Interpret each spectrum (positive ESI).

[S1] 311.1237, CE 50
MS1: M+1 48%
136.0758 100 C8H10NO+
84.0442 92 C4H6NO+
165.0550 70 C9H9O3+
123.0440 50 C7H7O2+
119.0492 37 C8H7O+
147.0437 32 C9H7O2+
110.0711 28
232.8392 22
284.0116 19
222.1184 18
-> Level 3: C14H18N2O6 | [M+H]+ | alpha-Glutamyl-Tyrosine or isomer | NC(CCC(=O)O)C(=O)NC(Cc1ccc(O)cc1)C(=O)O. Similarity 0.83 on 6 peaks. RT = 10.8 min

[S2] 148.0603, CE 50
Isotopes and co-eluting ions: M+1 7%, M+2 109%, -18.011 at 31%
84.0443 100 C4H6NO+ (loss of CH2O2 + H2O)
102.0549 18 C4H8NO2+ (loss of CH2O2)
56.0494 12 C3H6N+ (loss of C2H4O4)
130.0496 7 C5H8NO3+ (loss of H2O)
85.0285 2 C4H5O2+ (loss of CH5NO2)
41.0385 2
148.0602 2 C5H10NO4+ precursor
44.0495 1
-> [M+H]+, C5H9NO4, C(CC(=O)O)C(N)C(=O)O, glutamic acid [level 2]. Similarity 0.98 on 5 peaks. RT = 10.8 min

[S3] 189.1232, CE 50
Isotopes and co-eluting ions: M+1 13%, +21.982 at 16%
86.0599 100 C4H8NO+
86.0966 34 C5H12N+
72.0809 24 C4H10N+
44.0494 18 C2H6N+
68.0494 15 C4H6N+
120.0808 9
69.9301 7
118.0861 7 C5H12NO2+ (loss of C3H5NO)
43.0620 6
-> Composition C8H17N2O3+; not identified further. Possibly formed in the source. RT = 10.8 min

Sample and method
Species: Escherichia coli
Mass spectrometer: Thermo Orbitrap Exploris 240
Dose: 4x MIC
Time: 4 h
Material: culture supernatant
Strain: clinical isolate
Project: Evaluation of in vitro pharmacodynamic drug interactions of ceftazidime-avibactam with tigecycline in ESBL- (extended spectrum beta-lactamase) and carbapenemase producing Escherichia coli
